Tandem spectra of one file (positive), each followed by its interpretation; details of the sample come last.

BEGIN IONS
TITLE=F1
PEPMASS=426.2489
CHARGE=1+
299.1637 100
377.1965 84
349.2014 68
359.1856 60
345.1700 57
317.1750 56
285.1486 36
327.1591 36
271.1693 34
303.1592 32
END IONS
Ion C22H36NO7+, likely [M+NH4]+ of C22H32O7; structure open. Estimated probability 0.97. Observed at 546 s.
Annotated peaks: 299.1637 C19H23O3+; 317.1750 C19H25O4+; 327.1591 C20H23O4+ (loss of C2H13NO3); 345.1700 C20H25O5+ (loss of C2H11NO2); 349.2014 C20H29O5+ (loss of C2H7NO2); 359.1856 C21H27O5+ (loss of CH9NO2); 377.1965 C21H29O6+ (loss of CH7NO)

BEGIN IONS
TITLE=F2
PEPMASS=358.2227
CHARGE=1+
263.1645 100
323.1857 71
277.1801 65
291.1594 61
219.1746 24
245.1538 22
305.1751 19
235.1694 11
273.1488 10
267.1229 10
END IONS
Ion C18H32NO6+, likely [M+NH4]+ of C18H28O6; structure open. Estimated probability 1.00. Observed at 564 s.
Annotated peaks: 219.1746 C15H23O+; 235.1694 C15H23O2+; 245.1538 C16H21O2+; 263.1645 C16H23O3+ (loss of C2H9NO3); 273.1488 C17H21O3+ (loss of CH11NO3); 277.1801 C17H25O3+ (loss of CH7NO3); 291.1594 C17H23O4+ (loss of CH9NO2); 305.1751 C18H25O4+ (loss of 2 H2O + NH3); 323.1857 C18H27O5+ (loss of H2O + NH3)

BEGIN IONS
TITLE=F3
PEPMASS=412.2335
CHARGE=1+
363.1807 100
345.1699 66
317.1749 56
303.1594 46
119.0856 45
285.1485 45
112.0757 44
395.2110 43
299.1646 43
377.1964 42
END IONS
The ion is C21H34NO7+. Estimated probability 1.00. Observed at 544 s.
Annotated peaks: 119.0856 C9H11+; 285.1485 C18H21O3+; 299.1646 C19H23O3+; 303.1594 C18H23O4+; 317.1749 C19H25O4+ (loss of C2H9NO3); 345.1699 C20H25O5+ (loss of CH9NO2); 363.1807 C20H27O6+ (loss of CH7NO); 377.1964 C21H29O6+ (loss of H2O + NH3)

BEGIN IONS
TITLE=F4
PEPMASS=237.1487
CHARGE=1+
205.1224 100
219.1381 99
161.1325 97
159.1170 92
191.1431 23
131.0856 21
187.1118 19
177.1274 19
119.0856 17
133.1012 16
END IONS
Ion C14H21O3+, likely [M+H]+ of C14H20O3; structure open. Estimated probability 0.90. Observed at 563 s.
Annotated peaks: 119.0856 C9H11+; 131.0856 C10H11+; 133.1012 C10H13+; 159.1170 C12H15+ (loss of C2H6O3); 161.1325 C12H17+ (loss of C2H4O3); 177.1274 C12H17O+ (loss of C2H4O2); 187.1118 C13H15O+ (loss of CH6O2); 191.1431 C13H19O+ (loss of CH2O2); 205.1224 C13H17O2+ (loss of CH4O); 219.1381 C14H19O2+ (loss of H2O)

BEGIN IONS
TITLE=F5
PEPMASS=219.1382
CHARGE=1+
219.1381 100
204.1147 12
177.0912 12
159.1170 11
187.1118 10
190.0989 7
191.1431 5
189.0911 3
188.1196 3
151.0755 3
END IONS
The ion is C14H19O2+. Estimated probability 1.00. Observed at 562 s.
Annotated peaks: 151.0755 C9H11O2+ (loss of C5H8); 159.1170 C12H15+ (loss of C2H4O2); 177.0912 C11H13O2+ (loss of C3H6); 187.1118 C13H15O+ (loss of CH4O); 188.1196 C13H16O+•; 189.0911 C12H13O2+ (loss of C2H6); 190.0989 C12H14O2+•; 191.1431 C13H19O+ (loss of CO); 204.1147 C13H16O2+•; 219.1381 precursor

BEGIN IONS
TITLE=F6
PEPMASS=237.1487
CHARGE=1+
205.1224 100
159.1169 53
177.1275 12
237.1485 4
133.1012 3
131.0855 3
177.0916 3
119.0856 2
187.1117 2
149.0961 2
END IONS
Ion C14H21O3+, likely [M+H]+ of C14H20O3; structure open. Estimated probability 0.94. Observed at 520 s.
Annotated peaks: 159.1169 C12H15+ (loss of C2H6O3); 177.1275 C12H17O+ (loss of C2H4O2); 205.1224 C13H17O2+ (loss of CH4O); 237.1485 precursor

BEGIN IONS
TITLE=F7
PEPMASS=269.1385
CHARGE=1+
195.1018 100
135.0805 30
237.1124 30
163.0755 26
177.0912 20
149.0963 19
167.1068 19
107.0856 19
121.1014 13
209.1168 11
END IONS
Ion C14H21O5+, likely [M+H]+ of C14H20O5; structure open. Estimated probability 0.96. Observed at 539 s.
Annotated peaks: 107.0856 C8H11+; 121.1014 C9H13+; 135.0805 C9H11O+; 149.0963 C10H13O+; 163.0755 C10H11O2+; 167.1068 C10H15O2+; 177.0912 C11H13O2+ (loss of C3H8O3); 195.1018 C11H15O3+ (loss of C3H6O2); 209.1168 C12H17O3+ (loss of C2H4O2); 237.1124 C13H17O4+ (loss of CH4O)

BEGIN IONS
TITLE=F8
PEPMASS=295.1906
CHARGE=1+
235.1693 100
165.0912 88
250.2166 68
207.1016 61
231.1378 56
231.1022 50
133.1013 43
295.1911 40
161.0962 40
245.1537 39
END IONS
The ion is C17H27O4+. Estimated probability 1.00. Observed at 560 s.
Annotated peaks: 133.1013 C10H13+; 161.0962 C11H13O+; 165.0912 C10H13O2+; 207.1016 C12H15O3+ (loss of C5H12O); 231.1378 C15H19O2+ (loss of C2H8O2); 235.1693 C15H23O2+ (loss of C2H4O2); 245.1537 C16H21O2+ (loss of CH6O2); 295.1911 precursor

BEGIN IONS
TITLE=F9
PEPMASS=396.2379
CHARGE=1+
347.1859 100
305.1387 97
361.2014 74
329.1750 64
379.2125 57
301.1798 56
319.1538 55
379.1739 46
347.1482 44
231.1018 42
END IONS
Ion C21H34NO6+, likely [M+NH4]+ of C21H30O6; structure open. Estimated probability 0.96. Observed at 551 s.
Annotated peaks: 301.1798 C19H25O3+ (loss of C2H9NO3); 319.1538 C18H23O5+ (loss of C3H11NO); 329.1750 C20H25O4+ (loss of CH9NO2); 347.1859 C20H27O5+ (loss of CH7NO); 361.2014 C21H29O5+ (loss of H2O + NH3); 379.2125 C21H31O6+ (loss of NH3)

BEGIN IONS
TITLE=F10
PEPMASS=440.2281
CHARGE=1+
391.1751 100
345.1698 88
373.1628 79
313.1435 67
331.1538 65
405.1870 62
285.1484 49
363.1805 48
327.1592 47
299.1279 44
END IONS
Ion C22H34NO8+, likely [M+NH4]+ of C22H30O8; structure open. Estimated probability 0.96. Observed at 533 s.
Annotated peaks: 313.1435 C19H21O4+; 327.1592 C20H23O4+; 331.1538 C19H23O5+; 345.1698 C20H25O5+ (loss of C2H9NO3); 363.1805 C20H27O6+ (loss of C2H7NO2); 391.1751 C21H27O7+ (loss of CH7NO)

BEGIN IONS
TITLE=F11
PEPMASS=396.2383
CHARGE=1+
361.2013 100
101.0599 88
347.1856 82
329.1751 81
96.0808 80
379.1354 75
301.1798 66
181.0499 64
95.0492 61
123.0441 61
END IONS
The ion is C21H34NO6+. Estimated probability 1.00. Observed at 541 s.
Annotated peaks: 95.0492 C6H7O+; 101.0599 C5H9O2+; 123.0441 C7H7O2+; 181.0499 C9H9O4+; 301.1798 C19H25O3+ (loss of C2H9NO3); 329.1751 C20H25O4+ (loss of CH9NO2); 347.1856 C20H27O5+ (loss of CH7NO); 361.2013 C21H29O5+ (loss of H2O + NH3)

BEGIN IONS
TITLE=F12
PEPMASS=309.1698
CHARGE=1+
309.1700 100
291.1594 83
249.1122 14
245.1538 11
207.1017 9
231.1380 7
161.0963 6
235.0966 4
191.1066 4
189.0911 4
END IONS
Ion C17H25O5+, likely [M+H]+ of C17H24O5; structure open. Estimated probability 0.98. Observed at 542 s.
Annotated peaks: 161.0963 C11H13O+; 189.0911 C12H13O2+; 191.1066 C12H15O2+; 207.1017 C12H15O3+; 231.1380 C15H19O2+ (loss of C2H6O3); 235.0966 C13H15O4+ (loss of C4H10O); 245.1538 C16H21O2+ (loss of CH2O2 + H2O); 249.1122 C14H17O4+ (loss of C3H8O); 291.1594 C17H23O4+ (loss of H2O); 309.1700 precursor

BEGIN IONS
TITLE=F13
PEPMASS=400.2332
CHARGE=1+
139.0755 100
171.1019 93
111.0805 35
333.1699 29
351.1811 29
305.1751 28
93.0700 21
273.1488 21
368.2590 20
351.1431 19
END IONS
Ion C20H34NO7+, likely [M+NH4]+ of C20H30O7; structure open. Estimated probability 0.96. Observed at 534 s.
Annotated peaks: 93.0700 C7H9+; 111.0805 C7H11O+; 139.0755 C8H11O2+; 171.1019 C9H15O3+; 273.1488 C17H21O3+; 305.1751 C18H25O4+ (loss of C2H9NO3); 333.1699 C19H25O5+ (loss of CH9NO2); 351.1811 C19H27O6+ (loss of CH7NO)

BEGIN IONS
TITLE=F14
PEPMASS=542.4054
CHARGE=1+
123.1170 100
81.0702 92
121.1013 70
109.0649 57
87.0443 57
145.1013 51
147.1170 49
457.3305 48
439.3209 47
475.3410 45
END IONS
Ion C30H56NO7+, likely [M+NH4]+ of C30H52O7; structure open. Estimated probability 0.97. Observed at 566 s.
Possible structures for C30H52O7 [M+NH4]+ (probability): 0.13 Cubensic acid, CCC(C)CC(C=C(C)C(O)C(C)C=CC(O)C(C)C=CC(O)C(C)C=C(C)C(O)C(C)C(=O)O)CO; 0.87 none of these
Annotated peaks: 81.0702 C6H9+; 87.0443 C4H7O2+; 109.0649 C7H9O+; 121.1013 C9H13+; 123.1170 C9H15+; 145.1013 C11H13+; 147.1170 C11H15+; 439.3209 C29H43O3+; 457.3305 C29H45O4+ (loss of CH11NO3); 475.3410 C29H47O5+ (loss of CH9NO2)

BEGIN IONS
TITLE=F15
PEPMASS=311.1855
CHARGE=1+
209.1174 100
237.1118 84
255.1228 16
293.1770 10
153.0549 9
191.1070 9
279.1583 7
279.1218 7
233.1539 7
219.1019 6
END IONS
Tentative composition C17H27O5+. Estimated probability 0.83. Observed at 561 s.
Annotated peaks: 153.0549 C8H9O3+; 191.1070 C12H15O2+; 209.1174 C12H17O3+; 233.1539 C15H21O2+ (loss of C2H6O3); 237.1118 C13H17O4+ (loss of C4H10O); 255.1228 C13H19O5+ (loss of C4H8)

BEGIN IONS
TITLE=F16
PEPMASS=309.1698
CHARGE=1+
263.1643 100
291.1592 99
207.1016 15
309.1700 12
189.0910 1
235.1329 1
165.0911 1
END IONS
The ion is C17H25O5+. Estimated probability 1.00. Observed at 551 s.
Annotated peaks: 207.1016 C12H15O3+; 263.1643 C16H23O3+ (loss of CH2O2); 291.1592 C17H23O4+ (loss of H2O); 309.1700 precursor

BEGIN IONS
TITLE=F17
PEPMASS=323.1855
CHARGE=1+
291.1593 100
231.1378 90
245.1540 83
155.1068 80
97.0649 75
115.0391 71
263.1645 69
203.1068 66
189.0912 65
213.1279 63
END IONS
The ion is C18H27O5+. Estimated probability 0.99. Observed at 558 s.
Annotated peaks: 97.0649 C6H9O+; 115.0391 C5H7O3+; 155.1068 C9H15O2+; 189.0912 C12H13O2+; 203.1068 C13H15O2+; 213.1279 C15H17O+; 231.1378 C15H19O2+ (loss of C3H8O3); 245.1540 C16H21O2+ (loss of C2H6O3); 263.1645 C16H23O3+ (loss of C2H4O2); 291.1593 C17H23O4+ (loss of CH4O)

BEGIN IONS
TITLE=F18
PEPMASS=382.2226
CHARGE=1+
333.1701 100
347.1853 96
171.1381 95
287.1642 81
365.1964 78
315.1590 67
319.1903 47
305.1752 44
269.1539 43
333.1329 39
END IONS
Ion C20H32NO6+, likely [M+NH4]+ of C20H28O6; structure open. Estimated probability 0.96. Observed at 541 s.
Annotated peaks: 171.1381 C10H19O2+; 269.1539 C18H21O2+; 287.1642 C18H23O3+ (loss of C2H9NO3); 305.1752 C18H25O4+ (loss of C2H7NO2); 315.1590 C19H23O4+ (loss of CH9NO2); 319.1903 C19H27O4+ (loss of CH5NO2); 333.1701 C19H25O5+ (loss of CH7NO); 347.1853 C20H27O5+ (loss of H2O + NH3); 365.1964 C20H29O6+ (loss of NH3)

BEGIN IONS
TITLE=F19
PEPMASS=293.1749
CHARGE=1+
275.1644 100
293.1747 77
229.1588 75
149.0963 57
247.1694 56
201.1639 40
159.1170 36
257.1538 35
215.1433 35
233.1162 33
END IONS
The ion is C17H25O4+. Estimated probability 1.00. Observed at 537 s.
Annotated peaks: 149.0963 C10H13O+; 159.1170 C12H15+; 201.1639 C15H21+ (loss of C2H4O4); 215.1433 C15H19O+ (loss of C2H6O3); 229.1588 C16H21O+ (loss of CH2O2 + H2O); 247.1694 C16H23O2+ (loss of CH2O2); 257.1538 C17H21O2+ (loss of 2 H2O); 275.1644 C17H23O3+ (loss of H2O); 293.1747 precursor

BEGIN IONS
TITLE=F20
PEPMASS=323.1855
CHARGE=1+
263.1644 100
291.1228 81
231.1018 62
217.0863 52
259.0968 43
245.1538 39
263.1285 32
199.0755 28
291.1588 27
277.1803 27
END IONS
The ion is C18H27O5+. Another ion of the same compound would help confirm this. Estimated probability 0.95. Observed at 564 s.
Annotated peaks: 245.1538 C16H21O2+ (loss of C2H6O3); 263.1285 C15H19O4+ (loss of C3H8O); 263.1644 C16H23O3+ (loss of C2H4O2); 277.1803 C17H25O3+ (loss of CH2O2); 291.1588 C17H23O4+ (loss of CH4O)

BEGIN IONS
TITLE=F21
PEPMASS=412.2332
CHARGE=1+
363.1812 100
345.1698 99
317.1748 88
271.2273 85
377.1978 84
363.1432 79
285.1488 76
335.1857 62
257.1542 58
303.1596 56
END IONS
Ion C21H34NO7+, likely [M+NH4]+ of C21H30O7; structure open. Estimated probability 0.93. Observed at 532 s.
Annotated peaks: 271.2273 C16H31O3+; 285.1488 C18H21O3+; 303.1596 C18H23O4+; 317.1748 C19H25O4+ (loss of C2H9NO3); 335.1857 C19H27O5+ (loss of C2H7NO2); 345.1698 C20H25O5+ (loss of CH9NO2); 363.1812 C20H27O6+ (loss of CH7NO)

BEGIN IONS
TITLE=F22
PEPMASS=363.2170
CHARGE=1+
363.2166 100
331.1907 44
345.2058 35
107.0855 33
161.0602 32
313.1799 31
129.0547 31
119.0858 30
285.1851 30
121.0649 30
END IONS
Ion C21H31O5+, likely [M+H]+ of C21H30O5; structure open. Estimated probability 0.85. Observed at 560 s.
Annotated peaks: 107.0855 C8H11+; 119.0858 C9H11+; 121.0649 C8H9O+; 129.0547 C6H9O3+; 161.0602 C10H9O2+; 285.1851 C19H25O2+ (loss of C2H6O3); 313.1799 C20H25O3+ (loss of CH6O2); 331.1907 C20H27O4+ (loss of CH4O); 345.2058 C21H29O4+ (loss of H2O); 363.2166 precursor

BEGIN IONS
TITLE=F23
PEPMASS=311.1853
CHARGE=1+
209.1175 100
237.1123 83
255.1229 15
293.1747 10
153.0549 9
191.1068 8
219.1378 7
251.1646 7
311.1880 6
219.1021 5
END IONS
Tentative composition C17H27O5+. Estimated probability 0.83. Observed at 555 s.
Annotated peaks: 153.0549 C8H9O3+; 191.1068 C12H15O2+; 209.1175 C12H17O3+; 219.1378 C14H19O2+ (loss of C3H8O3); 237.1123 C13H17O4+ (loss of C4H10O); 251.1646 C15H23O3+ (loss of C2H4O2); 255.1229 C13H19O5+ (loss of C4H8); 293.1747 C17H25O4+ (loss of H2O); 311.1880 precursor

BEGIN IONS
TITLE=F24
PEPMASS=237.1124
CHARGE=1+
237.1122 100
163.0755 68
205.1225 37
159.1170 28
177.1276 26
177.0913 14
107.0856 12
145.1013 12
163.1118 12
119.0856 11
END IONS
The ion is C13H17O4+. Possibly formed in the source. Estimated probability 1.00. Observed at 539 s.
Annotated peaks: 107.0856 C8H11+; 119.0856 C9H11+; 145.1013 C11H13+ (loss of C2H4O4); 159.1170 C12H15+ (loss of CH2O4); 163.0755 C10H11O2+ (loss of C3H6O2); 163.1118 C11H15O+ (loss of C2H2O3); 177.0913 C11H13O2+ (loss of C2H4O2); 237.1122 precursor

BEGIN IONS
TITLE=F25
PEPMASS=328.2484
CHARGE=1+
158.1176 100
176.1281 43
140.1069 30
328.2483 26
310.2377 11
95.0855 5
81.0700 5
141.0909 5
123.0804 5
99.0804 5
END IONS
[M+H]+ of C18H33NO4; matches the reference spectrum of CC(C)CC1NC(=O)CCCCCCCC(C)OC(=O)CC1O. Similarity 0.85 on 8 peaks. Observed at 525 s.
Annotated peaks: 123.0804 C8H11O+; 140.1069 C8H14NO+; 158.1176 C8H16NO2+; 176.1281 C8H18NO3+; 310.2377 C18H32NO3+ (loss of H2O); 328.2483 precursor

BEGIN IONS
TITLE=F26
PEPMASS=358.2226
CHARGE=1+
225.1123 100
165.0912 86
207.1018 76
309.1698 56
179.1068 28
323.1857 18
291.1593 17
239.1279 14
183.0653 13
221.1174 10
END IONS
Ion C18H32NO6+, likely [M+NH4]+ of C18H28O6; structure open. Estimated probability 0.99. Observed at 554 s.
Annotated peaks: 165.0912 C10H13O2+; 179.1068 C11H15O2+; 183.0653 C9H11O4+; 225.1123 C12H17O4+; 239.1279 C13H19O4+; 291.1593 C17H23O4+ (loss of CH9NO2); 309.1698 C17H25O5+ (loss of CH7NO); 323.1857 C18H27O5+ (loss of H2O + NH3)

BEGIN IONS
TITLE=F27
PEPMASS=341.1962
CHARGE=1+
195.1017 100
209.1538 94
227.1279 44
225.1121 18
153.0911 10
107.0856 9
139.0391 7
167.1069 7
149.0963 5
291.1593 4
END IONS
The ion is C18H29O6+. Estimated probability 0.99. Observed at 567 s.
Annotated peaks: 107.0856 C8H11+; 139.0391 C7H7O3+; 149.0963 C10H13O+; 153.0911 C9H13O2+; 167.1069 C10H15O2+; 195.1017 C11H15O3+; 209.1538 C13H21O2+; 225.1121 C12H17O4+; 227.1279 C12H19O4+

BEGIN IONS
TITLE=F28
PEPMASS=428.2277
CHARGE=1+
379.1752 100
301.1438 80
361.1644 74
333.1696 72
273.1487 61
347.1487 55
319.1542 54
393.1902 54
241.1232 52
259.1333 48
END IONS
The ion is C21H34NO8+. Estimated probability 0.99. Observed at 529 s.
Annotated peaks: 301.1438 C18H21O4+; 319.1542 C18H23O5+; 333.1696 C19H25O5+ (loss of C2H9NO3); 347.1487 C19H23O6+ (loss of C2H11NO2); 361.1644 C20H25O6+ (loss of CH9NO2); 379.1752 C20H27O7+ (loss of CH7NO); 393.1902 C21H29O7+ (loss of H2O + NH3)

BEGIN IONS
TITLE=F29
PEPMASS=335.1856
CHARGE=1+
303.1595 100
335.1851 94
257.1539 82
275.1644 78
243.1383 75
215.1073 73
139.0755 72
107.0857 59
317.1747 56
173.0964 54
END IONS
The ion is C19H27O5+. Estimated probability 1.00. Observed at 556 s.
Annotated peaks: 107.0857 C8H11+; 139.0755 C8H11O2+; 173.0964 C12H13O+; 215.1073 C14H15O2+; 243.1383 C16H19O2+ (loss of C3H8O3); 257.1539 C17H21O2+ (loss of C2H6O3); 275.1644 C17H23O3+ (loss of C2H4O2); 303.1595 C18H23O4+ (loss of CH4O); 317.1747 C19H25O4+ (loss of H2O); 335.1851 precursor

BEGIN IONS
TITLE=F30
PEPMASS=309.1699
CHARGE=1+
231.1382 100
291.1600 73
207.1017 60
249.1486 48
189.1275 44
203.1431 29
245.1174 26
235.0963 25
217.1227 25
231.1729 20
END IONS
Ion C17H25O5+, likely [M+H]+ of C17H24O5; structure open. Estimated probability 0.83. Observed at 565 s.
Annotated peaks: 189.1275 C13H17O+; 203.1431 C14H19O+; 207.1017 C12H15O3+; 217.1227 C14H17O2+ (loss of C3H8O3); 231.1382 C15H19O2+ (loss of C2H6O3); 235.0963 C13H15O4+ (loss of C4H10O); 245.1174 C15H17O3+ (loss of C2H8O2); 249.1486 C15H21O3+ (loss of C2H4O2); 291.1600 C17H23O4+ (loss of H2O)

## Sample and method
Source given for the study: Ocean Environmental Samples
Instrument: Q Exactive
Method: Q Exactive LC-MS
Data set: 220420 PlumesBlooms EnvMetabOrbi
Accession: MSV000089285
